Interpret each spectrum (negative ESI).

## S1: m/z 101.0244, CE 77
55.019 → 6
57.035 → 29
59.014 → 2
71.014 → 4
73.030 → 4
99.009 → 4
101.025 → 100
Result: The ion is C4H5O3-. Confidence 1.00. RT = 4.5 min.
Annotated peaks: 55.019: C3H3O- (loss of CH2O2) | 57.035: C3H5O- (loss of CO2) | 59.014: C2H3O2- (loss of C2H2O) | 71.014: C3H3O2- (loss of CH2O) | 73.030: C3H5O2- (loss of CO) | 101.025: precursor

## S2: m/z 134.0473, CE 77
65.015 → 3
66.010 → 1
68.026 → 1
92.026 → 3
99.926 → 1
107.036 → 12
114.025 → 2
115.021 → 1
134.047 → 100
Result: [M-H]- of C5H5N5: Adenine, Nc1nc[nH]c2ncnc1-2. Confidence 0.93. RT = 4.5 min.
Annotated peaks: 65.015: C3HN2- (loss of C2H3N3) | 92.026: C4H2N3- (loss of CH2N2) | 107.036: C4H3N4- (loss of HCN) | 134.047: precursor
Possible structures for C5H5N5 [M-H]- (probability): Adenine, Nc1nc[nH]c2ncnc1-2: 0.93 | not listed: 0.07

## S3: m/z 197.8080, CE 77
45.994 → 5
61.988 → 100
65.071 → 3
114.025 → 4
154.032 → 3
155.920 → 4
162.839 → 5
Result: Unknown. RT = 4.5 min

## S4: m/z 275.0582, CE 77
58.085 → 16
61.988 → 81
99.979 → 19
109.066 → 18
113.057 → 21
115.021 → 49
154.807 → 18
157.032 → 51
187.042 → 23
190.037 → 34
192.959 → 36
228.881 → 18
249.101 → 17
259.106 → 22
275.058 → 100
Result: Unknown. RT = 4.5 min

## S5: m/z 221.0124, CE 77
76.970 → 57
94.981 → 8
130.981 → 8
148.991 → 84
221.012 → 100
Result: Level 4: C7H10O6S | [M-H]-. RT = 4.5 min.
Annotated peaks: 76.970: CHO2S- (loss of C6H8O4) | 94.981: CH3O3S- (loss of C6H6O3) | 130.981: C4H3O3S- (loss of C3H6O3) | 148.991: C4H5O4S- (loss of C3H4O2) | 221.012: precursor

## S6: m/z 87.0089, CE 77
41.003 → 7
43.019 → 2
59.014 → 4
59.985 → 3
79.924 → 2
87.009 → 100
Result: The ion is C3H3O3-. Confidence 1.00. RT = 4.5 min.
Annotated peaks: 41.003: C2HO- (loss of CH2O2) | 43.019: C2H3O- (loss of CO2) | 59.014: C2H3O2- (loss of CO) | 87.009: precursor

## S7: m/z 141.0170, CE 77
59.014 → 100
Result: C4H6NaO4-; most likely C4H8O4 as [M+Na-2H]-. No structure assigned. This ion alone may not settle the call. Confidence 0.91. RT = 4.5 min.
Annotated peaks: 59.014: C2H3O2- (loss of C2H3NaO2)

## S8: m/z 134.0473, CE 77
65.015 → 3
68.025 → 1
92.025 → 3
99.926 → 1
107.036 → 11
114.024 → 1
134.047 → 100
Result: [M-H]- of C5H5N5: Adenine, Nc1nc[nH]c2ncnc1-2. Confidence 0.95. RT = 4.5 min.
Annotated peaks: 65.015: C3HN2- (loss of C2H3N3) | 92.025: C4H2N3- (loss of CH2N2) | 107.036: C4H3N4- (loss of HCN) | 134.047: precursor
Possible structures for C5H5N5 [M-H]- (probability): Adenine, Nc1nc[nH]c2ncnc1-2: 0.95 | not listed: 0.05

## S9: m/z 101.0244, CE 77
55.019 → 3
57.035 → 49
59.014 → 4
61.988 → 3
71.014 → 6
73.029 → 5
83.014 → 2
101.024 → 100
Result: The ion is C4H5O3-. Confidence 1.00. RT = 4.5 min.
Annotated peaks: 55.019: C3H3O- (loss of CH2O2) | 57.035: C3H5O- (loss of CO2) | 59.014: C2H3O2- (loss of C2H2O) | 71.014: C3H3O2- (loss of CH2O) | 73.029: C3H5O2- (loss of CO) | 83.014: C4H3O2- (loss of H2O) | 101.024: precursor

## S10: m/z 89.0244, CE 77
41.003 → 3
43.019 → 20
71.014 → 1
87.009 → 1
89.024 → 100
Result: The ion is C3H5O3-. Confidence 1.00. RT = 4.5 min.
Annotated peaks: 41.003: C2HO- (loss of CH4O2) | 43.019: C2H3O- (loss of CH2O2) | 89.024: precursor

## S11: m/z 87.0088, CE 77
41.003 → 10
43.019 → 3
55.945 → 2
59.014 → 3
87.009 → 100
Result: The ion is C3H3O3-. Confidence 1.00. RT = 4.6 min.
Annotated peaks: 41.003: C2HO- (loss of CH2O2) | 43.019: C2H3O- (loss of CO2) | 59.014: C2H3O2- (loss of CO) | 87.009: precursor

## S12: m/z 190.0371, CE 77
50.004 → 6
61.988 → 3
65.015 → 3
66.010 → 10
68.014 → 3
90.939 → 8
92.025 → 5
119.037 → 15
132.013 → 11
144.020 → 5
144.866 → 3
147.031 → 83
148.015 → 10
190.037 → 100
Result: C7H4N5O2-; most likely C7H5N5O2 as [M-H]-. No structure assigned. Confidence 0.98. RT = 4.6 min.
Annotated peaks: 50.004: C3N- (loss of C4H4N4O2) | 92.025: C4H2N3- (loss of C3H2N2O2) | 119.037: C5H3N4- (loss of C2HNO2) | 190.037: precursor
Possible structures for C7H5N5O2 [M-H]- (probability): 2-amino-4-oxo-1H-pteridine-6-carbaldehyde, Nc1nc(=O)c2nc(C=O)cnc2[nH]1: 0.35 | 7-amino-8H-pyrazino[2,3-e][1,3]diazepine-5,9-dione, Nc1nc(=O)c2nccnc2c(=O)[nH]1: 0.09 | ADG, NC(=O)C1=C2C(=O)N=C(N)N=C2N=C1: 0.04 | 2-amino-7-methylpteridine-4,6-dione, CC1=NC2=NC(N)=NC(=O)C2=NC1=O: 0.04 | not listed: 0.48

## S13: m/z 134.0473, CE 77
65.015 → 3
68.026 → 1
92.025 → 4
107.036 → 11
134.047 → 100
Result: [M-H]- of C5H5N5: Adenine, Nc1nc[nH]c2ncnc1-2. Confidence 0.95. RT = 4.6 min.
Annotated peaks: 65.015: C3HN2- (loss of C2H3N3) | 92.025: C4H2N3- (loss of CH2N2) | 107.036: C4H3N4- (loss of HCN) | 134.047: precursor
Possible structures for C5H5N5 [M-H]- (probability): Adenine, Nc1nc[nH]c2ncnc1-2: 0.95 | not listed: 0.05

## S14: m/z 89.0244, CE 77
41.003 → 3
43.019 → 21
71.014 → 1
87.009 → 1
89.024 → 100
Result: The ion is C3H5O3-. Confidence 1.00. RT = 4.6 min.
Annotated peaks: 41.003: C2HO- (loss of CH4O2) | 43.019: C2H3O- (loss of CH2O2) | 71.014: C3H3O2- (loss of H2O) | 89.024: precursor

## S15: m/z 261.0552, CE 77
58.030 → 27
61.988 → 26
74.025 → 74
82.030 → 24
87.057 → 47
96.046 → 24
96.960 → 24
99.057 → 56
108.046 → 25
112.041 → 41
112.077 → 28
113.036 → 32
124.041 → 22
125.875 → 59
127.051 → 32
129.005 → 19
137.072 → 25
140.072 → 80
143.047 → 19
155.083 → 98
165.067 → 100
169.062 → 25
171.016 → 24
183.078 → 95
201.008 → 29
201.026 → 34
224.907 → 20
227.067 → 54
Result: The ion is C9H13N2O5S-. Class: Carboxylic acids and derivatives. Confidence 1.00. RT = 4.6 min.
Annotated peaks: 58.030: C2H4NO- | 74.025: C2H4NO2- (loss of C7H9NO3S) | 82.030: C4H4NO- (loss of C5H9NO4S) | 87.057: C3H7N2O- (loss of C6H6O4S) | 96.046: C5H6NO- (loss of C4H7NO4S) | 96.960: HO4S- (loss of C9H12N2O) | 99.057: C4H7N2O- (loss of C5H6O4S) | 108.046: C6H6NO- (loss of C3H7NO4S) | 112.041: C5H6NO2- (loss of C4H7NO3S) | 112.077: C6H10NO- (loss of C3H3NO4S) | 113.036: C4H5N2O2- (loss of C5H8O3S) | 124.041: C6H6NO2- (loss of C3H7NO3S) | 127.051: C5H7N2O2- (loss of C4H6O3S) | 137.072: C7H9N2O- (loss of C2H4O4S) | 140.072: C7H10NO2- (loss of C2H3NO3S) | 143.047: C5H7N2O3- (loss of C4H6O2S) | 155.083: C7H11N2O2- (loss of C2H2O3S) | 165.067: C8H9N2O2- (loss of CH4O3S) | 169.062: C7H9N2O3- (loss of C2H4O2S) | 183.078: C8H11N2O3- (loss of CH2O2S) | 227.067: C9H11N2O5- (loss of H2S)

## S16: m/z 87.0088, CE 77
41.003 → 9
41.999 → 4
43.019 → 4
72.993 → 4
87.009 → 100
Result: The ion is C3H3O3-. Confidence 1.00. RT = 4.7 min.
Annotated peaks: 41.003: C2HO- (loss of CH2O2) | 43.019: C2H3O- (loss of CO2) | 72.993: C2HO3- (loss of CH2) | 87.009: precursor

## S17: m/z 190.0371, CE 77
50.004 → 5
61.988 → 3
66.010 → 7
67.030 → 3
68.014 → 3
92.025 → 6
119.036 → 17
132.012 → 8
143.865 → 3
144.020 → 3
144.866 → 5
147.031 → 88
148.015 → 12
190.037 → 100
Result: C7H4N5O2-; most likely C7H5N5O2 as [M-H]-. No structure assigned. Class: Pteridines and derivatives. Confidence 0.98. RT = 4.7 min.
Annotated peaks: 50.004: C3N- (loss of C4H4N4O2) | 92.025: C4H2N3- (loss of C3H2N2O2) | 119.036: C5H3N4- (loss of C2HNO2) | 190.037: precursor
Possible structures for C7H5N5O2 [M-H]- (probability): 2-amino-4-oxo-1H-pteridine-6-carbaldehyde, Nc1nc(=O)c2nc(C=O)cnc2[nH]1: 0.35 | 7-amino-8H-pyrazino[2,3-e][1,3]diazepine-5,9-dione, Nc1nc(=O)c2nccnc2c(=O)[nH]1: 0.09 | ADG, NC(=O)C1=C2C(=O)N=C(N)N=C2N=C1: 0.04 | 2-amino-7-methylpteridine-4,6-dione, CC1=NC2=NC(N)=NC(=O)C2=NC1=O: 0.04 | not listed: 0.48

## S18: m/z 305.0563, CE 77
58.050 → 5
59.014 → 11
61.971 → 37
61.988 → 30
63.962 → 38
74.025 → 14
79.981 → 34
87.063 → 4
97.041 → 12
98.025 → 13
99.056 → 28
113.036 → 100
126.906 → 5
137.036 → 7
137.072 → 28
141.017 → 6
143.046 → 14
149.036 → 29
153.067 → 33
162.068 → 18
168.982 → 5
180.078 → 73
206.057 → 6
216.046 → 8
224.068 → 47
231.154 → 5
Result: Tentative composition C9H13N4O6S-. Confidence 0.81. RT = 4.7 min.
Annotated peaks: 59.014: C2H3O2- | 74.025: C2H4NO2- | 97.041: C4H5N2O- | 98.025: C4H4NO2- | 99.056: C4H7N2O- | 113.036: C4H5N2O2- (loss of C5H8N2O4S) | 137.036: C6H5N2O2- (loss of C3H8N2O4S) | 137.072: C7H9N2O- (loss of C2H4N2O5S) | 143.046: C5H7N2O3- (loss of C4H6N2O3S) | 149.036: C7H5N2O2- (loss of C2H8N2O4S) | 153.067: C7H9N2O2- (loss of C2H4N2O4S) | 162.068: C8H8N3O- (loss of CH5NO5S) | 168.982: C3H5O6S- (loss of C6H8N4) | 180.078: C8H10N3O2- (loss of CH3NO4S) | 206.057: C9H8N3O3- (loss of H5NO3S) | 216.046: C7H10N3O3S- (loss of C2H3NO3) | 224.068: C9H10N3O4- (loss of H3NO2S)

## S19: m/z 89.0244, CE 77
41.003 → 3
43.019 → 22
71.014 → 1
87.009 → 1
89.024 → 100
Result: The ion is C3H5O3-. Confidence 1.00. RT = 4.7 min.
Annotated peaks: 41.003: C2HO- (loss of CH4O2) | 43.019: C2H3O- (loss of CH2O2) | 71.014: C3H3O2- (loss of H2O) | 89.024: precursor

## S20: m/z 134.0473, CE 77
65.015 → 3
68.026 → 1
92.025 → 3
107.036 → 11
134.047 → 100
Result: [M-H]- of C5H5N5: Adenine, Nc1nc[nH]c2ncnc1-2. Confidence 0.95. RT = 4.7 min.
Annotated peaks: 65.015: C3HN2- (loss of C2H3N3) | 92.025: C4H2N3- (loss of CH2N2) | 107.036: C4H3N4- (loss of HCN) | 134.047: precursor
Possible structures for C5H5N5 [M-H]- (probability): Adenine, Nc1nc[nH]c2ncnc1-2: 0.95 | not listed: 0.05

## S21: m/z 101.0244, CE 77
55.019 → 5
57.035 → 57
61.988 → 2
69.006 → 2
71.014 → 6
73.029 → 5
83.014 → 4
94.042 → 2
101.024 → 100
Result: The ion is C4H5O3-. Confidence 1.00. RT = 4.7 min.
Annotated peaks: 55.019: C3H3O- (loss of CH2O2) | 57.035: C3H5O- (loss of CO2) | 71.014: C3H3O2- (loss of CH2O) | 73.029: C3H5O2- (loss of CO) | 83.014: C4H3O2- (loss of H2O) | 101.024: precursor

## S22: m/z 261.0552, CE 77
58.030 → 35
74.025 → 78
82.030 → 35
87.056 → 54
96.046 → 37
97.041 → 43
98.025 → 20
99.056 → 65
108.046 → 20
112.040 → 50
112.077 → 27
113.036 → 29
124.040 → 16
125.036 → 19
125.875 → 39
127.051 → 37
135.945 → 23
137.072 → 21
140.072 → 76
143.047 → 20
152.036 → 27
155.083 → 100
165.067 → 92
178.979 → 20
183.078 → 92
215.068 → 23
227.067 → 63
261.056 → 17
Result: C9H13N2O5S-; most likely C9H14N2O5S as [M-H]-. No structure assigned. Class: Carboxylic acids and derivatives. Confidence 0.98. RT = 4.7 min.
Annotated peaks: 58.030: C2H4NO- | 74.025: C2H4NO2- (loss of C7H9NO3S) | 82.030: C4H4NO- (loss of C5H9NO4S) | 87.056: C3H7N2O- (loss of C6H6O4S) | 96.046: C5H6NO- (loss of C4H7NO4S) | 97.041: C4H5N2O- (loss of C5H8O4S) | 98.025: C4H4NO2- (loss of C5H9NO3S) | 99.056: C4H7N2O- (loss of C5H6O4S) | 108.046: C6H6NO- (loss of C3H7NO4S) | 112.040: C5H6NO2- (loss of C4H7NO3S) | 112.077: C6H10NO- (loss of C3H3NO4S) | 113.036: C4H5N2O2- (loss of C5H8O3S) | 124.040: C6H6NO2- (loss of C3H7NO3S) | 125.036: C5H5N2O2- (loss of C4H8O3S) | 127.051: C5H7N2O2- (loss of C4H6O3S) | 137.072: C7H9N2O- (loss of C2H4O4S) | 140.072: C7H10NO2- (loss of C2H3NO3S) | 143.047: C5H7N2O3- (loss of C4H6O2S) | 152.036: C7H6NO3- (loss of C2H7NO2S) | 155.083: C7H11N2O2- (loss of C2H2O3S) | 165.067: C8H9N2O2- (loss of CH4O3S) | 183.078: C8H11N2O3- (loss of CH2O2S) | 215.068: C8H11N2O5- (loss of CH2S) | 227.067: C9H11N2O5- (loss of H2S) | 261.056: precursor
Possible structures for C9H14N2O5S [M-H]- (probability): O=CCCC(=O)NC(CS)C(=O)NCC(=O)O (in silico): 0.18 | not listed: 0.82

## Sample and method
Source: Mus musculus
Mass spectrometer: Thermo orbitrap exploris 240
Time: 6 h
Genotype: control (empty vector)
Material: differentiated brown adipocytes
Treatment: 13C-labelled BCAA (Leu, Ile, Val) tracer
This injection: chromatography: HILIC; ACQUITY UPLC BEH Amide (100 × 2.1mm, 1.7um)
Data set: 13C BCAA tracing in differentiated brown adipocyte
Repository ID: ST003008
